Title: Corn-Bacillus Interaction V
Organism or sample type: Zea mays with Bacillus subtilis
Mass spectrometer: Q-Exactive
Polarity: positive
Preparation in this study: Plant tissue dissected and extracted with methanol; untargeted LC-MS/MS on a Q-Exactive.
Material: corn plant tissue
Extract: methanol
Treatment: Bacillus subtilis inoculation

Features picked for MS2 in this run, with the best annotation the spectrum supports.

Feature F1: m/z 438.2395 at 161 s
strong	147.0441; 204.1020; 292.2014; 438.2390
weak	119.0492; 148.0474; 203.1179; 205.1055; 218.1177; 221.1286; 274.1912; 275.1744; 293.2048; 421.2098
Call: Level 2: Dicoumaroyl Spermidine | C25H31N3O4 | [M+H]+ | O=C(C=Cc1ccc(O)cc1)NCCCCNCCCNC(=O)C=Cc1ccc(O)cc1.
Assigned peaks: 119.0492 C8H7O+; 147.0441 C9H7O2+ coumaroyl acylium; 203.1179 C12H15N2O+; 204.1020 C12H14NO2+; 221.1286 C12H17N2O2+; 274.1912 C16H24N3O+ (C9H8O3 lost); 275.1744 C16H23N2O2+ (C9H9NO2 lost); 292.2014 C16H26N3O2+ (C9H6O2 lost); 421.2098 C25H29N2O4+ (NH3 lost); 438.2390 precursor

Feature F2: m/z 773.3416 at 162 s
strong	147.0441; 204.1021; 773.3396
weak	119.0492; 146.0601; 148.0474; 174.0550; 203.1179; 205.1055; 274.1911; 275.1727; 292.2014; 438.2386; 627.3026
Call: No confident match or formula.

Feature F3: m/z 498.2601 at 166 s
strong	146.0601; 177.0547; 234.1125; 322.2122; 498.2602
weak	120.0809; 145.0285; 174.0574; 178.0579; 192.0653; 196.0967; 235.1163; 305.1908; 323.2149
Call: C27H36N3O6+; most likely C27H35N3O6 as [M+H]+. No structure assigned. (p = 0.98).
Assigned peaks: 120.0809 C8H10N+; 145.0285 C9H5O2+; 146.0601 C9H8NO+; 177.0547 C10H9O3+; 192.0653 C10H10NO3+; 196.0967 C10H14NO3+; 234.1125 C13H16NO3+; 305.1908 C22H25O+ (C5H11N3O5 lost); 322.2122 C17H28N3O3+ (C10H8O3 lost); 498.2602 precursor
Chance of each structure for C27H35N3O6 [M+H]+: 0.12 Di-feruloyl-spermidine, COc1cc(C=CC(=O)NCCCCNCCCNC(=O)C=Cc2ccc(O)c(OC)c2)ccc1O; 0.08 COc1cc(C=CC(=O)NCCCN(CCCCN)C(=O)C=Cc2ccc(O)c(OC)c2)ccc1O; 0.80 not listed

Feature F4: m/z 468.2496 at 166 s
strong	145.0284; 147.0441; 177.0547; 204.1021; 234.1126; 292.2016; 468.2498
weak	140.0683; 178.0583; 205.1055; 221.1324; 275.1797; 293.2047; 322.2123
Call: Composition C26H34N3O5+; not identified further. Class: Cinnamic acids and derivatives. (p = 1.00).
Assigned peaks: 145.0284 C9H5O2+; 147.0441 C9H7O2+; 177.0547 C10H9O3+; 204.1021 C12H14NO2+; 221.1324 C17H17+; 234.1126 C13H16NO3+; 275.1797 C21H23+ (C5H11N3O5 lost); 292.2016 C16H26N3O2+ (C10H8O3 lost); 322.2123 C17H28N3O3+ (C9H6O2 lost); 468.2498 precursor

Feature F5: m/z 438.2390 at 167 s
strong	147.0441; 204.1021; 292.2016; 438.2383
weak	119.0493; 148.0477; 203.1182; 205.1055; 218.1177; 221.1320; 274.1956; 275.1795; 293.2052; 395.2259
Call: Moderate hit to Dicoumaroyl Spermidine, O=C(C=Cc1ccc(O)cc1)NCCCCNCCCNC(=O)C=Cc1ccc(O)cc1; C25H31N3O4 as [M+H]+. The formula is firmer than the structure. Compound class: Benzene and substituted derivatives.
Assigned peaks: 119.0493 C8H7O+; 147.0441 C9H7O2+; 203.1182 C12H15N2O+; 204.1021 C12H14NO2+; 275.1795 C21H23+ (C4H9N3O4 lost); 292.2016 C16H26N3O2+ (C9H6O2 lost); 438.2383 precursor

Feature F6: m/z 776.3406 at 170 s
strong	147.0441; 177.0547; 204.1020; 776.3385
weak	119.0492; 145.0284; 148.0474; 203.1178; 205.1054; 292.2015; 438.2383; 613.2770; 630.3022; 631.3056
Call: C41H50N3O12+; most likely C41H49N3O12 as [M+H]+. No structure assigned. (p = 0.95).
Assigned peaks: 119.0492 C8H7O+; 145.0284 C9H5O2+; 147.0441 C9H7O2+; 177.0547 C10H9O3+; 203.1178 C12H15N2O+; 204.1020 C12H14NO2+; 292.2015 C16H26N3O2+; 438.2383 C25H32N3O4+; 630.3022 C32H44N3O10+ (C9H6O2 lost); 776.3385 precursor

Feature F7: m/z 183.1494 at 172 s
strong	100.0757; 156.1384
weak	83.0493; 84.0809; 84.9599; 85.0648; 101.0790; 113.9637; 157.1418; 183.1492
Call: C10H19N2O+; most likely C10H18N2O as [M+H]+. No structure assigned. (p = 0.98).
Assigned peaks: 83.0493 C5H7O+ (C5H12N2 lost); 85.0648 C5H9O+ (C5H10N2 lost); 100.0757 C5H10NO+ (C5H9N lost); 156.1384 C9H18NO+ (HCN lost); 183.1492 precursor

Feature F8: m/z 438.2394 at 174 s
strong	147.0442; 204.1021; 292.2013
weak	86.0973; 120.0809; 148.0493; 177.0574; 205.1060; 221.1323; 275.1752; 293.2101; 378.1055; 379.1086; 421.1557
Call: Tentative: Dicoumaroyl Spermidine (C25H31N3O4, [M+H]+), O=C(C=Cc1ccc(O)cc1)NCCCCNCCCNC(=O)C=Cc1ccc(O)cc1, or a close isomer. Compound class: Benzene and substituted derivatives.
Assigned peaks: 147.0442 C9H7O2+; 204.1021 C12H14NO2+; 275.1752 C16H23N2O2+ (C9H9NO2 lost); 292.2013 C16H26N3O2+ (C9H6O2 lost)

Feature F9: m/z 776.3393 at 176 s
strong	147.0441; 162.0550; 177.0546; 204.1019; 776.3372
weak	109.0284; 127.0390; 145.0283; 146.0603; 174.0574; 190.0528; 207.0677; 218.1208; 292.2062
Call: C41H50N3O12+; most likely C41H49N3O12 as [M+H]+. No structure assigned. (p = 0.91).
Assigned peaks: 109.0284 C6H5O2+; 127.0390 C6H7O3+; 145.0283 C9H5O2+; 146.0603 C9H8NO+; 147.0441 C9H7O2+; 162.0550 C9H8NO2+; 177.0546 C10H9O3+; 204.1019 C12H14NO2+; 207.0677 C14H9NO+•; 292.2062 C21H26N+; 776.3372 precursor

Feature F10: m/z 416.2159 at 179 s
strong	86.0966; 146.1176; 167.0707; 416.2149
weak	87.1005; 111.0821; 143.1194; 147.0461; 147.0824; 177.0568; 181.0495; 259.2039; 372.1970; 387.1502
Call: Unknown.

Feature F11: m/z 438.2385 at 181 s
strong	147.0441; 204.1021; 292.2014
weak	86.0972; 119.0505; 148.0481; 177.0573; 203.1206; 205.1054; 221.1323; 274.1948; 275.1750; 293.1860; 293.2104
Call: Level 3: C25H31N3O4 | [M+H]+ | Dicoumaroyl Spermidine or isomer | O=C(C=Cc1ccc(O)cc1)NCCCCNCCCNC(=O)C=Cc1ccc(O)cc1. (Benzenoids > Benzene and substituted derivatives).
Assigned peaks: 147.0441 C9H7O2+; 204.1021 C12H14NO2+; 275.1750 C16H23N2O2+ (C9H9NO2 lost); 292.2014 C16H26N3O2+ (C9H6O2 lost)

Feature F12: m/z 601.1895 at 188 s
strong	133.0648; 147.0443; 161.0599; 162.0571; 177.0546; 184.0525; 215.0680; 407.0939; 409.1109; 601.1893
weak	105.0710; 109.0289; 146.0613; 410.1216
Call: C28H34NaO13+; most likely C28H34O13 as [M+Na]+. No structure assigned. (p = 0.98).
Assigned peaks: 109.0289 C6H5O2+; 133.0648 C9H9O+; 147.0443 C9H7O2+; 161.0599 C10H9O2+; 177.0546 C10H9O3+; 184.0525 C12H8O2+•; 215.0680 C11H12NaO3+; 407.0939 C17H20NaO10+ (C11H14O3 lost); 410.1216 C19H22O10+•; 601.1893 precursor
Chance of each structure for C28H34O13 [M+Na]+: 0.15 COc1cc(C=CCOC2OC(COC(=O)C=Cc3cc(OC)c(O)c(OC)c3)C(O)C(O)C2O)cc(OC)c1O (in silico); 0.85 not listed

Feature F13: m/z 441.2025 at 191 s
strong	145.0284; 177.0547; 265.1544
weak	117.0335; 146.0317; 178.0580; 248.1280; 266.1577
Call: Level 2: Diferuloyl putrescine | C24H28N2O6 | [M+H]+ | c1(OC)cc(C=CC(=O)NCCCCNC(=O)C=Cc2ccc(O)c(OC)c2)ccc1O.
Assigned peaks: 117.0335 C8H5O+; 145.0284 C9H5O2+; 177.0547 C10H9O3+ feruloyl acylium; 248.1280 C14H18NO3+ (C10H11NO3 lost); 265.1544 C14H21N2O3+ (C10H8O3 lost)

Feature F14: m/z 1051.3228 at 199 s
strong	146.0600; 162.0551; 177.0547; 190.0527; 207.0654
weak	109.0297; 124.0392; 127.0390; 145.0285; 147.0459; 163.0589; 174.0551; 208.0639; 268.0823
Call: No annotation.

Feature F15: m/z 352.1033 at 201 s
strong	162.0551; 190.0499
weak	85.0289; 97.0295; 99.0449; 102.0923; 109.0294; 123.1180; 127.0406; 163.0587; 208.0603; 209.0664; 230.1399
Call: Unassigned.

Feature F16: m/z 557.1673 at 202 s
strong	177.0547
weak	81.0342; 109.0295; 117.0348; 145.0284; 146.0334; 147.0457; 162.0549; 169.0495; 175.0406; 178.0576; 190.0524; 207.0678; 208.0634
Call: Composition C28H29O12+; not identified further. Class: Cinnamic acids and derivatives. (p = 0.91).
Assigned peaks: 109.0295 C6H5O2+; 145.0284 C9H5O2+; 169.0495 C8H9O4+; 177.0547 C10H9O3+

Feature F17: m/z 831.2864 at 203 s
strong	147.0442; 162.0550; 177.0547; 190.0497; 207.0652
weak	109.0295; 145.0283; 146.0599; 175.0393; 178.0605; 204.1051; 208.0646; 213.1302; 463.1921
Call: Unknown.

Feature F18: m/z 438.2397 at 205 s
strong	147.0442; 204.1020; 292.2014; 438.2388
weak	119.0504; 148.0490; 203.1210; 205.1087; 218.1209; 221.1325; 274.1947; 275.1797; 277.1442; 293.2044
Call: [M+H]+ of C25H31N3O4. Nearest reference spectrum Dicoumaroyl Spermidine, O=C(C=Cc1ccc(O)cc1)NCCCCNCCCNC(=O)C=Cc1ccc(O)cc1; the fit is partial, so an isomer is as likely.
Assigned peaks: 147.0442 C9H7O2+; 204.1020 C12H14NO2+; 205.1087 C12H15NO2+•; 275.1797 C21H23+ (C4H9N3O4 lost); 292.2014 C16H26N3O2+ (C9H6O2 lost); 438.2388 precursor

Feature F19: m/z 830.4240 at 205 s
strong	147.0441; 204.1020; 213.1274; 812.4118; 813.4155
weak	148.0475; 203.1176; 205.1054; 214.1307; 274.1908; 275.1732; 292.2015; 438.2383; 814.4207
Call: No confident match or formula.

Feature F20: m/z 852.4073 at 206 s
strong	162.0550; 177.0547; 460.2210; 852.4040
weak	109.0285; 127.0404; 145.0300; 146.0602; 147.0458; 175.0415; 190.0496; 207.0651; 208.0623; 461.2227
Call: Not annotated.

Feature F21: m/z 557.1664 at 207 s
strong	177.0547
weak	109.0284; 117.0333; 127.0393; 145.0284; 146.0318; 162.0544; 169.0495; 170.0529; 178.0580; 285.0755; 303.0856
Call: Composition C28H29O12+; not identified further. (p = 0.91).
Assigned peaks: 109.0284 C6H5O2+; 145.0284 C9H5O2+; 169.0495 C8H9O4+; 177.0547 C10H9O3+

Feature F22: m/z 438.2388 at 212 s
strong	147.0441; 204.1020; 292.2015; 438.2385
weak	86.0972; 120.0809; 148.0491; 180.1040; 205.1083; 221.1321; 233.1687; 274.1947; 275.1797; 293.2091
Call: Level 3: C25H31N3O4 | [M+H]+ | Dicoumaroyl Spermidine or isomer | O=C(C=Cc1ccc(O)cc1)NCCCCNCCCNC(=O)C=Cc1ccc(O)cc1. Class: Benzene and substituted derivatives.
Assigned peaks: 147.0441 C9H7O2+; 204.1020 C12H14NO2+; 275.1797 C21H23+ (C4H9N3O4 lost); 292.2015 C16H26N3O2+ (C9H6O2 lost); 293.2091 C16H27N3O2+•; 438.2385 precursor

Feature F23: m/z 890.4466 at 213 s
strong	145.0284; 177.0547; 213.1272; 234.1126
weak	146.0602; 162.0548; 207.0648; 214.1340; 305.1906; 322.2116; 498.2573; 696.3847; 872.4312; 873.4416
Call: Not annotated.

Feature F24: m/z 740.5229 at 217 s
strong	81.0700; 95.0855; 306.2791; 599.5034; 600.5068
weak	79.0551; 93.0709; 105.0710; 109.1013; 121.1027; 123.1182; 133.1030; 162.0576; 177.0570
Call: [M+H]+ of PE 36:4, C41H74NO8P (rule-based lipid annotation).
Assigned peaks: 79.0551 C6H7+; 81.0700 C6H9+; 93.0709 C7H9+; 95.0855 C7H11+; 109.1013 C8H13+; 177.0570 C13H7N+•; 306.2791 C20H36NO+; 599.5034 C39H67O4+ (C2H8NO4P lost)

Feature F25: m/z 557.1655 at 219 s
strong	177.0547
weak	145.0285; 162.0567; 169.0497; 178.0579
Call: Composition C28H29O12+; not identified further. Class: Cinnamic acids and derivatives. (p = 0.91).
Assigned peaks: 145.0285 C9H5O2+; 169.0497 C8H9O4+; 177.0547 C10H9O3+

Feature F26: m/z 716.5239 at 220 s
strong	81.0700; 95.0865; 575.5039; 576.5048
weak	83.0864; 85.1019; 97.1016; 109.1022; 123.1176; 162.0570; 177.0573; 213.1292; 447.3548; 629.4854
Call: Lipid: PE 34:2 (C39H74NO8P, [M+H]+).
Assigned peaks: 81.0700 C6H9+; 83.0864 C6H11+; 85.1019 C6H13+; 95.0865 C7H11+; 97.1016 C7H13+; 109.1022 C8H13+; 123.1176 C9H15+; 177.0573 C13H7N+•; 575.5039 C37H67O4+ (C2H8NO4P lost)

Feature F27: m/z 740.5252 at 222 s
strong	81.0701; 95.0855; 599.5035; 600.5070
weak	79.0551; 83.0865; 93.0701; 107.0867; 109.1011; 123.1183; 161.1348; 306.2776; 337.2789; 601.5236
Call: Lipid: PE 36:4 (C41H74NO8P, [M+H]+).
Assigned peaks: 79.0551 C6H7+; 81.0701 C6H9+; 83.0865 C6H11+; 93.0701 C7H9+; 95.0855 C7H11+; 109.1011 C8H13+; 306.2776 C20H36NO+; 599.5035 C39H67O4+ (C2H8NO4P lost)

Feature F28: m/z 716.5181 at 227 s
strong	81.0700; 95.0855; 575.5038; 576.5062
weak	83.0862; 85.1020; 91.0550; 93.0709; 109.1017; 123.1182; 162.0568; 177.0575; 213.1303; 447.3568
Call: C39H75NO8P+; most likely C39H74NO8P as [M+H]+. No structure assigned. (p = 0.96).
Assigned peaks: 81.0700 C6H9+; 83.0862 C6H11+; 85.1020 C6H13+; 91.0550 C7H7+; 93.0709 C7H9+; 95.0855 C7H11+; 109.1017 C8H13+; 177.0575 C13H7N+•; 575.5038 C37H67O4+ (C2H8NO4P lost)

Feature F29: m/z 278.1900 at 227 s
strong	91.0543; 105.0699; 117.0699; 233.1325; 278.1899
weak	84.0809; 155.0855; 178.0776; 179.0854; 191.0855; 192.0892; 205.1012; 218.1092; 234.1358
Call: [M+H]+ of Amitriptyline (C20H23N); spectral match. CN(C)CCC=C1c2ccccc2CCc2ccccc21.
Assigned peaks: 84.0809 C5H10N+ (C15H14 lost); 91.0543 C7H7+ benzyl/tropylium; 105.0699 C8H9+ (C12H15N lost); 117.0699 C9H9+ (C11H15N lost); 155.0855 C12H11+ (C8H13N lost); 179.0854 C14H11+ (C6H13N lost); 191.0855 C15H11+ (C5H13N lost); 205.1012 C16H13+ (C4H11N lost); 218.1092 C17H14+•; 233.1325 C18H17+ (C2H7N lost); 278.1899 precursor

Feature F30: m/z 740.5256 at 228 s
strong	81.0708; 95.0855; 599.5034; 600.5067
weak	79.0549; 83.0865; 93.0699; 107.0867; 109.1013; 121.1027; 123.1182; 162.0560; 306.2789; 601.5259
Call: [M+H]+ of PE 36:4, C41H74NO8P (rule-based lipid annotation). Only the total of carbons and double bonds is known.
Assigned peaks: 79.0549 C6H7+; 81.0708 C6H9+; 83.0865 C6H11+; 93.0699 C7H9+; 95.0855 C7H11+; 109.1013 C8H13+; 162.0560 C9H8NO2+; 306.2789 C20H36NO+; 599.5034 C39H67O4+ (C2H8NO4P lost)

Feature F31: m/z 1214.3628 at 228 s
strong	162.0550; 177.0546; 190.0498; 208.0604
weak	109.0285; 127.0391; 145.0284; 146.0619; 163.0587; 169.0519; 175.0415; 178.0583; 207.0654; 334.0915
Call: No annotation.

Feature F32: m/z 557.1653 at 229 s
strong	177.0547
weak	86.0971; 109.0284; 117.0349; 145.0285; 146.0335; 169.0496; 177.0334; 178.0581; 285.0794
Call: Composition C28H29O12+; not identified further. Class: Cinnamic acids and derivatives. (p = 0.91).
Assigned peaks: 109.0284 C6H5O2+; 145.0285 C9H5O2+; 169.0496 C8H9O4+; 177.0547 C10H9O3+

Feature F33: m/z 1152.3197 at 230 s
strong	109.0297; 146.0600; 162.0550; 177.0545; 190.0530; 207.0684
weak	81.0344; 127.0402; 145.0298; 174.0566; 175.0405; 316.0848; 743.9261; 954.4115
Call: No annotation.
